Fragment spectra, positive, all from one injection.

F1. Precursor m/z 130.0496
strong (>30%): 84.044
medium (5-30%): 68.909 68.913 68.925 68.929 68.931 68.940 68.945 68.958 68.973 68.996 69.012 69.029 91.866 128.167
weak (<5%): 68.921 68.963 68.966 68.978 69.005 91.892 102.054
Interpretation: Ion formula C5H8NO3+; adduct and structure open. RT = 5.2 min.
Peaks:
- 102.054 = C4H8NO2+ loss of CO
- 84.044 = C4H6NO+ loss of CH2O2

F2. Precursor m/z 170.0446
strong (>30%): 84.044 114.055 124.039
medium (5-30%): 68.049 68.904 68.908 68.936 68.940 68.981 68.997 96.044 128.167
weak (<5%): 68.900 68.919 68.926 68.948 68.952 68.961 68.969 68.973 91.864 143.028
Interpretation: Ion formula C7H8NO4+; adduct and structure open. RT = 5.4 min.
Peaks:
- 124.039 = C6H6NO2+ loss of CH2O2
- 114.055 = C5H8NO2+ loss of C2O2
- 96.044 = C5H6NO+ loss of C2H2O3
- 84.044 = C4H6NO+ loss of C3H2O3
- 68.997 = C3HO2+
- 68.049 = C4H6N+

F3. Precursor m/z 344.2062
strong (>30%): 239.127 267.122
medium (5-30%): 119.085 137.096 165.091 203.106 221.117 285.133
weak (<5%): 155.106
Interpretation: Ion formula C17H30NO6+; adduct and structure open. RT = 5.6 min.
Peaks:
- 285.133 = C14H21O6+ loss of C3H9N
- 267.122 = C14H19O5+ loss of C3H11NO
- 239.127 = C13H19O4+
- 165.091 = C10H13O2+
- 137.096 = C9H13O+
- 119.085 = C9H11+

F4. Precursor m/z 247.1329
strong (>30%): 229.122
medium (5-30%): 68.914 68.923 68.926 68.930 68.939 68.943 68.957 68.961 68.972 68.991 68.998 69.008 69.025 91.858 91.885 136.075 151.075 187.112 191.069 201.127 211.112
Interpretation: Ion formula C15H19O3+; adduct and structure open. RT = 6.0 min.
Peaks:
- 229.122 = C15H17O2+ loss of H2O
- 211.112 = C15H15O+ loss of 2 H2O
- 201.127 = C14H17O+ loss of CH2O2
- 191.069 = C11H11O3+ loss of C4H8
- 187.112 = C13H15O+ loss of C2H4O2
- 151.075 = C9H11O2+ loss of C6H8O

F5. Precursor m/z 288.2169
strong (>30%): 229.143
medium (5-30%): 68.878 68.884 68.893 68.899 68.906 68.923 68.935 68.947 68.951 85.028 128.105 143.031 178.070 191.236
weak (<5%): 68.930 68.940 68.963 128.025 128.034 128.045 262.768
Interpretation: Ion formula C15H30NO4+; adduct and structure open. RT = 6.8 min.
Peaks:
- 229.143 = C12H21O4+ loss of C3H9N
- 128.034 = C5H6NO3+
- 85.028 = C4H5O2+

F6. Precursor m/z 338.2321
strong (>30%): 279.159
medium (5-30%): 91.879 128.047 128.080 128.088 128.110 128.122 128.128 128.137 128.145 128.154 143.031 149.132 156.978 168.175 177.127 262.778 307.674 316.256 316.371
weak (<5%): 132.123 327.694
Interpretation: Ion formula C19H32NO4+; adduct and structure open. RT = 7.9 min.
Peaks:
- 279.159 = C16H23O4+ loss of C3H9N
- 177.127 = C12H17O+
- 168.175 = C11H22N+
- 149.132 = C11H17+

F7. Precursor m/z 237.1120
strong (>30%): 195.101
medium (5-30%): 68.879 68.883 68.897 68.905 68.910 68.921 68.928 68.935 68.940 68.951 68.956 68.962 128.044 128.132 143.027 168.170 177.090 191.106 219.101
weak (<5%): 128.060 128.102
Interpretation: Ion formula C13H17O4+; adduct and structure open. RT = 8.0 min.
Peaks:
- 219.101 = C13H15O3+ loss of H2O
- 195.101 = C11H15O3+ loss of C2H2O
- 191.106 = C12H15O2+ loss of CH2O2
- 177.090 = C11H13O2+ loss of C2H4O2

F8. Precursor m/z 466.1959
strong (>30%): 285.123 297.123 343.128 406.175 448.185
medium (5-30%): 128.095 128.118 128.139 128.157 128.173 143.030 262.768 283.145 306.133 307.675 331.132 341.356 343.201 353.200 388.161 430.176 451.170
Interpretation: C25H28N3O6+; most likely C25H27N3O6 as [M+H]+. No structure assigned. Likely class: Tetrapyrroles and derivatives. RT = 8.5 min.
Peaks:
- 448.185 = C25H26N3O5+ loss of H2O
- 430.176 = C25H24N3O4+ loss of 2 H2O
- 406.175 = C23H24N3O4+ loss of C2H4O2
- 388.161 = C20H24N2O6+•
- 343.128 = C18H19N2O5+
- 331.132 = C22H19O3+
- 306.133 = C16H20NO5+
- 297.123 = C17H17N2O3+
- 285.123 = C16H17N2O3+
- 128.118 = C6H14N3+
Possible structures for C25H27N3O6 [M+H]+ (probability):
- 25% Uroerythrin, C=CC1=C(C)C(=O)N=C1C=c1[nH]c(=Cc2[nH]c(O)c(C)c2CCC(=O)O)c(CCC(=O)O)c1C
- 23% C=CC1=C(C)C(=Cc2[nH]c(C=C3NC(=O)C(C)=C3CCC(=O)O)c(CCC(=O)O)c2C)NC1=O
- 52% none of these

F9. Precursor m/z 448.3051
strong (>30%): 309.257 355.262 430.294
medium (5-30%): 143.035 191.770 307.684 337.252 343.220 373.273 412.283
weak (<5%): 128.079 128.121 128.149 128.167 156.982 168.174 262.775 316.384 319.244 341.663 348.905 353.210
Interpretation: C26H42NO5+; most likely C26H41NO5 as [M+H]+. No structure assigned. RT = 9.1 min.
Peaks:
- 430.294 = C26H40NO4+ loss of H2O
- 412.283 = C26H38NO3+ loss of 2 H2O
- 373.273 = C24H37O3+ loss of C2H5NO2
- 355.262 = C24H35O2+ loss of C2H7NO3
- 337.252 = C24H33O+
- 309.257 = C23H33+
Possible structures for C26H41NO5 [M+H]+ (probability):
- 18% CC(CCC(=O)NCC(=O)O)C1CCC2C3CCC4CC(O)CCC4(C)C3CC(=O)C12C (in silico)
- 82% none of these

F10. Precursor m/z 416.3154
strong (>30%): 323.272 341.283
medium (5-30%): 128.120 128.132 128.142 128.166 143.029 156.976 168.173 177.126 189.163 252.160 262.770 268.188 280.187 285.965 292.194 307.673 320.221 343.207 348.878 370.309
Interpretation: Ion formula C26H42NO3+; adduct and structure open. RT = 9.4 min.
Peaks:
- 370.309 = C25H40NO+ loss of CH2O2
- 341.283 = C24H37O+ loss of C2H5NO2
- 323.272 = C24H35+ loss of C2H7NO3
- 320.221 = C19H30NO3+ loss of C7H12
- 252.160 = C14H22NO3+
- 189.163 = C14H21+
- 128.142 = C8H18N+
Possible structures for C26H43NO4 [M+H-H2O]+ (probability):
- 30% Glycolithocholic acid, CC(CCC(=O)NCC(=O)O)C1CCC2C3CCC4CC(O)CCC4(C)C3CCC12C
- 70% none of these

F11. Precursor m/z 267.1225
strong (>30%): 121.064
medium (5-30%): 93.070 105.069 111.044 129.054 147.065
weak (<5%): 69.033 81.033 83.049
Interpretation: Ion formula C14H19O5+; adduct and structure open. RT = 9.5 min.
Peaks:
- 147.065 = C6H11O4+
- 129.054 = C6H9O3+
- 121.064 = C8H9O+
- 111.044 = C6H7O2+
- 105.069 = C8H9+
- 93.070 = C7H9+
- 83.049 = C5H7O+
- 69.033 = C4H5O+

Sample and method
Species: Homo sapiens
MS platform: LTQ Orbitrap
Study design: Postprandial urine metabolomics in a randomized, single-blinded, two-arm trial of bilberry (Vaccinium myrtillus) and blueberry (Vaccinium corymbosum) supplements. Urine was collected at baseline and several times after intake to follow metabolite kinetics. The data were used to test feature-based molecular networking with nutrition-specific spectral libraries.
Method: positive ionization, DDA, LTQ Orbitrap
Treatment: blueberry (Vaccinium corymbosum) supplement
Material: urine
Time: 240 min
Data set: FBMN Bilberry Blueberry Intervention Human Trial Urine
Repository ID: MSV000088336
